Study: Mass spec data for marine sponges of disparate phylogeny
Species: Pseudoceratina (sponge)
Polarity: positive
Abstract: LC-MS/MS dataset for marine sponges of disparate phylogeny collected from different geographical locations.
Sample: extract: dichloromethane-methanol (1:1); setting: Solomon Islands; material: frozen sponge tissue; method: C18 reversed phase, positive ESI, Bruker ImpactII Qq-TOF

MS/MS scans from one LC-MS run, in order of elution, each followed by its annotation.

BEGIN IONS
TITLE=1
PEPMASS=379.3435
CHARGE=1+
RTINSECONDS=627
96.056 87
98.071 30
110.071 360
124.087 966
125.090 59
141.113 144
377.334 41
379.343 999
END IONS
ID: C22H43N4O+; most likely C22H42N4O as [M+H]+. No structure assigned. Likely class: Fatty Acyls. (p = 0.97).
Assigned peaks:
- m/z 379.343 C22H43N4O+ precursor
- m/z 141.113 C6H13N4+
- m/z 124.087 C6H10N3+
- m/z 110.071 C5H8N3+
- m/z 96.056 C4H6N3+
Ranked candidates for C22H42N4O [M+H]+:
- CCCCCCCCCCCCCCCC(=O)NCCCc1cnc(N)[nH]1 (in silico), p=20%
- none of these, p=80%

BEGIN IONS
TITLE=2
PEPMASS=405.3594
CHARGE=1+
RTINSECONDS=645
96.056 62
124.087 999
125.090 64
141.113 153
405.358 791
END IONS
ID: C24H45N4O+; most likely C24H44N4O as [M+H]+. No structure assigned. (p = 0.98).
Assigned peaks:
- m/z 405.358 C24H45N4O+ precursor
- m/z 141.113 C6H13N4+
- m/z 124.087 C6H10N3+
- m/z 96.056 C4H6N3+
Ranked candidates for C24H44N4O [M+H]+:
- CCCCCCCCC=CCCCCCCCC(=O)NCCCc1cnc(N)[nH]1 (in silico), p=20%
- none of these, p=80%

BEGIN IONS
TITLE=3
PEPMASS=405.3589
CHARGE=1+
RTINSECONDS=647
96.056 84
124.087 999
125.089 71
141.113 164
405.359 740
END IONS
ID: C24H45N4O+; most likely C24H44N4O as [M+H]+. No structure assigned. (p = 0.98).
Assigned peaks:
- m/z 405.359 C24H45N4O+ precursor
- m/z 141.113 C6H13N4+
- m/z 124.087 C6H10N3+
- m/z 96.056 C4H6N3+
Ranked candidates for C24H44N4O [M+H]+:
- CCCCCCCCC=CCCCCCCCC(=O)NCCCc1cnc(N)[nH]1 (in silico), p=20%
- none of these, p=80%

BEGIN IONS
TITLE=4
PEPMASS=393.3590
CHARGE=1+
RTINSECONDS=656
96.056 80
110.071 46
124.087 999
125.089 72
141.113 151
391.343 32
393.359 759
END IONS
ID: C23H45N4O+; most likely C23H44N4O as [M+H]+. No structure assigned. (p = 0.98).
Assigned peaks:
- m/z 393.359 C23H45N4O+ precursor
- m/z 141.113 C6H13N4+
- m/z 124.087 C6H10N3+
- m/z 110.071 C5H8N3+
- m/z 96.056 C4H6N3+
Ranked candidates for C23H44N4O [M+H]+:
- CCCCCCCCCCCCCCCCC(=O)NCCCc1cnc(N)[nH]1 (in silico), p=22%
- none of these, p=78%

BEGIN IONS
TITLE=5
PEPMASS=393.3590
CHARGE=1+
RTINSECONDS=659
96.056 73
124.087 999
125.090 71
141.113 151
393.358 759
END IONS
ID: C23H45N4O+; most likely C23H44N4O as [M+H]+. No structure assigned. (p = 0.98).
Assigned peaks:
- m/z 393.358 C23H45N4O+ precursor
- m/z 141.113 C6H13N4+
- m/z 124.087 C6H10N3+
- m/z 96.056 C4H6N3+
Ranked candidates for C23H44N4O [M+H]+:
- CCCCCCCCCCCCCCCCC(=O)NCCCc1cnc(N)[nH]1 (in silico), p=22%
- none of these, p=78%

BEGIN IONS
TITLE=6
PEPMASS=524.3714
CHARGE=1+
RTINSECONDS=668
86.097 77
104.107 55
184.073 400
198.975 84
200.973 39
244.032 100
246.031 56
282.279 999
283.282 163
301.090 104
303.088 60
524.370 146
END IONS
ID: lysophosphatidylcholine; LPC 18:0; C26H54NO7P; [M+H]+.
Assigned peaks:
- m/z 524.370 C26H55NO7P+ precursor
- m/z 282.279 C18H36NO+
- m/z 184.073 C5H15NO4P+
- m/z 104.107 C5H14NO+
- m/z 86.097 C5H12N+

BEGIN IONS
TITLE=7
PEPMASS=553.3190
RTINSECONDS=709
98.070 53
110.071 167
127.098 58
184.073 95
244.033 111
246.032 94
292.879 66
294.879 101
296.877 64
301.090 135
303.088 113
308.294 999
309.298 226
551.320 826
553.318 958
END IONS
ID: Unknown.

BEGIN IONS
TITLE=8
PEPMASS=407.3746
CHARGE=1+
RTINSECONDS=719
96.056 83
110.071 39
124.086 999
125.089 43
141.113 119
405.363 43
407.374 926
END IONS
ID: C24H47N4O+; most likely C24H46N4O as [M+H]+. No structure assigned. (p = 0.97).
Assigned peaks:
- m/z 407.374 C24H47N4O+ precursor
- m/z 141.113 C6H13N4+
- m/z 124.086 C6H10N3+
- m/z 96.056 C4H6N3+
Ranked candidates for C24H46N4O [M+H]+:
- CCCCCCCCCCCCCCCCCC(=O)NCCCc1cnc(N)[nH]1 (in silico), p=19%
- none of these, p=81%

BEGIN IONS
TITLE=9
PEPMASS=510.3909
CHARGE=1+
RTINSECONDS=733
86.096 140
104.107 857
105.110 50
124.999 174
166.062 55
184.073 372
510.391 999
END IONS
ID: C26H56NO6P, seen as [M+H]+: LPC O-18:0. Compound class: ether lysophosphatidylcholine.
Assigned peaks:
- m/z 510.391 C26H57NO6P+ precursor
- m/z 184.073 C5H15NO4P+
- m/z 166.062 C5H13NO3P+
- m/z 124.999 C2H6O4P+
- m/z 104.107 C5H14NO+
- m/z 86.096 C5H12N+

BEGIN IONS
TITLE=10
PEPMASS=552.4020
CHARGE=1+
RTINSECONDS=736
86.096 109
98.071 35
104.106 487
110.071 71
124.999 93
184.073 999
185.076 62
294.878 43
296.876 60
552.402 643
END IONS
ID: lysophosphatidylcholine; LPC 20:0; C28H58NO7P; [M+H]+.
Assigned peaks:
- m/z 552.402 C28H59NO7P+ precursor
- m/z 184.073 C5H15NO4P+
- m/z 124.999 C2H6O4P+
- m/z 104.106 C5H14NO+
- m/z 86.096 C5H12N+

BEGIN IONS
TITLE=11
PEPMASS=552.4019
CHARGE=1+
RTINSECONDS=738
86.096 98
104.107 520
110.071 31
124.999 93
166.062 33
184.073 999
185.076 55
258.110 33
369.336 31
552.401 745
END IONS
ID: LPC 20:0, C28H58NO7P, [M+H]+; lysophosphatidylcholine by its class-specific fragments.
Assigned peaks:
- m/z 552.401 C28H59NO7P+ precursor
- m/z 184.073 C5H15NO4P+
- m/z 124.999 C2H6O4P+
- m/z 104.107 C5H14NO+
- m/z 86.096 C5H12N+

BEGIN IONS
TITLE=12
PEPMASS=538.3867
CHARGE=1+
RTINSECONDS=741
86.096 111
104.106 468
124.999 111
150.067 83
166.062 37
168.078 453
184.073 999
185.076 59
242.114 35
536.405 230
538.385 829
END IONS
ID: Lipid: LPC 19:0 (C27H56NO7P, [M+H]+). Branching and the place of the chain on the backbone are not determined.
Assigned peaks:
- m/z 538.385 C27H57NO7P+ precursor
- m/z 184.073 C5H15NO4P+
- m/z 168.078 C5H15NO3P+
- m/z 124.999 C2H6O4P+
- m/z 104.106 C5H14NO+
- m/z 86.096 C5H12N+

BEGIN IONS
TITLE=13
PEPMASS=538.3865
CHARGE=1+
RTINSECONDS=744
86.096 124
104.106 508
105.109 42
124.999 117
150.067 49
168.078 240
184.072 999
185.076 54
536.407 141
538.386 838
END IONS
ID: Level 3: LPC 19:0 | C27H56NO7P | [M+H]+.
Assigned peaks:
- m/z 538.386 C27H57NO7P+ precursor
- m/z 184.072 C5H15NO4P+
- m/z 168.078 C5H15NO3P+
- m/z 124.999 C2H6O4P+
- m/z 104.106 C5H14NO+
- m/z 86.096 C5H12N+

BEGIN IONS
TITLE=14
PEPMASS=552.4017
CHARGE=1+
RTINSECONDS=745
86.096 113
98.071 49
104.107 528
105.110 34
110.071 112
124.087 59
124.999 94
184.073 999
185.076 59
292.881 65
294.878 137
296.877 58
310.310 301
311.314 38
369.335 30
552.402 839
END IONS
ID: Level 3: LPC 20:0 | C28H58NO7P | [M+H]+.
Assigned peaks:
- m/z 552.402 C28H59NO7P+ precursor
- m/z 310.310 C20H40NO+
- m/z 184.073 C5H15NO4P+
- m/z 124.999 C2H6O4P+
- m/z 104.107 C5H14NO+
- m/z 86.096 C5H12N+

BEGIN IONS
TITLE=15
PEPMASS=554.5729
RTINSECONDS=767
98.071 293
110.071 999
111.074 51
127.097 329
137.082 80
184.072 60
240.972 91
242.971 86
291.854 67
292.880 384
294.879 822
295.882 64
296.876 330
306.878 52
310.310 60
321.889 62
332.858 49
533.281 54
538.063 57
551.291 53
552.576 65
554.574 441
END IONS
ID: Unassigned.

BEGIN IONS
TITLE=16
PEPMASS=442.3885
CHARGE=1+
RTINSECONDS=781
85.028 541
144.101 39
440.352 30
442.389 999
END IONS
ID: The ion is C26H52NO4+. Likely class: Fatty Acyls. (p = 1.00).
Assigned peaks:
- m/z 442.389 C26H52NO4+ precursor
- m/z 144.101 C7H14NO2+
- m/z 85.028 C4H5O2+

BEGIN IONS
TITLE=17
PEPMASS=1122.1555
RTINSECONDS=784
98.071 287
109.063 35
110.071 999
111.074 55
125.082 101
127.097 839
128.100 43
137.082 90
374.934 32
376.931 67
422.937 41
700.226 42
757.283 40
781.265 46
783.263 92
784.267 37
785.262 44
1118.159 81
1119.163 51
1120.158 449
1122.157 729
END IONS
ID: Unknown.

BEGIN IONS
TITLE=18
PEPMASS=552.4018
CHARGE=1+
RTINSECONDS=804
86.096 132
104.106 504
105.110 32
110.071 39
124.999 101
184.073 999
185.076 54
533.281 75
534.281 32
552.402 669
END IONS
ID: LPC 20:0, C28H58NO7P, [M+H]+; lysophosphatidylcholine by its class-specific fragments.
Assigned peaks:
- m/z 552.402 C28H59NO7P+ precursor
- m/z 184.073 C5H15NO4P+
- m/z 124.999 C2H6O4P+
- m/z 104.106 C5H14NO+
- m/z 86.096 C5H12N+

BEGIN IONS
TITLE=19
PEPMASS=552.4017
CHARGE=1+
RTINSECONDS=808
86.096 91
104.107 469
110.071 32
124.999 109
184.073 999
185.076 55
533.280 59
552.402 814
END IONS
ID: Lipid: LPC 20:0 (C28H58NO7P, [M+H]+). The spectrum gives chain length, not branching or attachment site.
Assigned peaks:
- m/z 552.402 C28H59NO7P+ precursor
- m/z 184.073 C5H15NO4P+
- m/z 124.999 C2H6O4P+
- m/z 104.107 C5H14NO+
- m/z 86.096 C5H12N+

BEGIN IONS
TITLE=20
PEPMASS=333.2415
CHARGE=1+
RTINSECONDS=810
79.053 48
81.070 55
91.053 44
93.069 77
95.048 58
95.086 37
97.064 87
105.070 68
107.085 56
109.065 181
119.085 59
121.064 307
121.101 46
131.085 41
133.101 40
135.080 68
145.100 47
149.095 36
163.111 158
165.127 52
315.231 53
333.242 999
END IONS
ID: C21H33O3+; most likely C21H32O3 as [M+H]+. No structure assigned. (p = 0.73).
Assigned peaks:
- m/z 333.242 C21H33O3+ precursor
- m/z 315.231 C21H31O2+
- m/z 165.127 C11H17O+
- m/z 163.111 C11H15O+
- m/z 149.095 C10H13O+
- m/z 145.100 C11H13+
- m/z 135.080 C9H11O+
- m/z 133.101 C10H13+
- m/z 131.085 C10H11+
- m/z 121.101 C9H13+
- m/z 121.064 C8H9O+
- m/z 119.085 C9H11+
- m/z 109.065 C7H9O+
- m/z 107.085 C8H11+
- m/z 105.070 C8H9+
- m/z 97.064 C6H9O+
- m/z 95.086 C7H11+
- m/z 95.048 C6H7O+
- m/z 93.069 C7H9+
- m/z 91.053 C7H7+
- m/z 81.070 C6H9+
- m/z 79.053 C6H7+

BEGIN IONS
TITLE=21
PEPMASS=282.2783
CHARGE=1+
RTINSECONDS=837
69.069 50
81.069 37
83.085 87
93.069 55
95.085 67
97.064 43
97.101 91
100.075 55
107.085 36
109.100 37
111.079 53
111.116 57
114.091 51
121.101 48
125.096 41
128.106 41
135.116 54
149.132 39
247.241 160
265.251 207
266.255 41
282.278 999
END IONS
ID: [M+H]+ of FA 18:1 amide, C18H35NO; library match, given at the level the spectrum supports.
Assigned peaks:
- m/z 282.278 C18H36NO+ precursor
- m/z 265.251 C18H33O+
- m/z 247.241 C18H31+
- m/z 149.132 C11H17+
- m/z 135.116 C10H15+
- m/z 128.106 C7H14NO+
- m/z 125.096 C8H13O+
- m/z 121.101 C9H13+
- m/z 114.091 C6H12NO+
- m/z 111.116 C8H15+
- m/z 111.079 C7H11O+
- m/z 109.100 C8H13+
- m/z 107.085 C8H11+
- m/z 100.075 C5H10NO+
- m/z 97.101 C7H13+
- m/z 97.064 C6H9O+
- m/z 95.085 C7H11+
- m/z 93.069 C7H9+
- m/z 83.085 C6H11+
- m/z 81.069 C6H9+

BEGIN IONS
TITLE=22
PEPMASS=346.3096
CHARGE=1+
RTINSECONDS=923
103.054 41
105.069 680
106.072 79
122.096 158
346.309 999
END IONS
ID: C23H40NO+; most likely C23H39NO as [M+H]+. No structure assigned. Likely class: Fatty Acyls. (p = 1.00).
Assigned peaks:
- m/z 346.309 C23H40NO+ precursor
- m/z 122.096 C8H12N+
- m/z 105.069 C8H9+
- m/z 103.054 C8H7+
Ranked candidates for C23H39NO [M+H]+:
- N-(2-phenylethyl)pentadecanamide, CCCCCCCCCCCCCCC(=O)NCCc1ccccc1, p=5%
- none of these, p=95%

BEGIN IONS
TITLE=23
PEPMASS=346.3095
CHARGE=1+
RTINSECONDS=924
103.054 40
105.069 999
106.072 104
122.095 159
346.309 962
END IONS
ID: C23H40NO+; most likely C23H39NO as [M+H]+. No structure assigned. Likely class: Fatty Acyls. (p = 1.00).
Assigned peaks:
- m/z 346.309 C23H40NO+ precursor
- m/z 122.095 C8H12N+
- m/z 105.069 C8H9+
- m/z 103.054 C8H7+
Ranked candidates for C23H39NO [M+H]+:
- N-(2-phenylethyl)pentadecanamide, CCCCCCCCCCCCCCC(=O)NCCc1ccccc1, p=5%
- none of these, p=95%

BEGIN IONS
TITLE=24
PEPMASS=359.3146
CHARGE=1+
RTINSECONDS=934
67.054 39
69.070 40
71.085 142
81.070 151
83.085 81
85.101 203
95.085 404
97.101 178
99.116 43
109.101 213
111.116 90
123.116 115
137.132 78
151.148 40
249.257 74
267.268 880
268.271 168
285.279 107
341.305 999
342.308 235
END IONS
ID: C21H42O4, [M+H]+: MG 18:0 or an isomer (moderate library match). Compound class: monoacylglycerol.
Assigned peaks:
- m/z 341.305 C21H41O3+
- m/z 285.279 C18H37O2+
- m/z 267.268 C18H35O+
- m/z 249.257 C18H33+
- m/z 151.148 C11H19+
- m/z 137.132 C10H17+
- m/z 123.116 C9H15+
- m/z 111.116 C8H15+
- m/z 109.101 C8H13+
- m/z 99.116 C7H15+
- m/z 97.101 C7H13+
- m/z 95.085 C7H11+
- m/z 85.101 C6H13+
- m/z 83.085 C6H11+
- m/z 81.070 C6H9+
- m/z 71.085 C5H11+
- m/z 69.070 C5H9+
- m/z 67.054 C5H7+

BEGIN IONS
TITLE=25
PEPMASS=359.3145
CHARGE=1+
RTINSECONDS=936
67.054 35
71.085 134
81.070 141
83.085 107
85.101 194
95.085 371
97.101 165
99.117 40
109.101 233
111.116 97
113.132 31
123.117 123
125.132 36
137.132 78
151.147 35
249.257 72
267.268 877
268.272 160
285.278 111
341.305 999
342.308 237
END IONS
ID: Tentative: MG 18:0 (C21H42O4, [M+H]+).
Assigned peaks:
- m/z 341.305 C21H41O3+
- m/z 285.278 C18H37O2+
- m/z 267.268 C18H35O+
- m/z 249.257 C18H33+
- m/z 151.147 C11H19+
- m/z 137.132 C10H17+
- m/z 125.132 C9H17+
- m/z 123.117 C9H15+
- m/z 111.116 C8H15+
- m/z 109.101 C8H13+
- m/z 99.117 C7H15+
- m/z 97.101 C7H13+
- m/z 95.085 C7H11+
- m/z 85.101 C6H13+
- m/z 83.085 C6H11+
- m/z 81.070 C6H9+
- m/z 71.085 C5H11+
- m/z 67.054 C5H7+
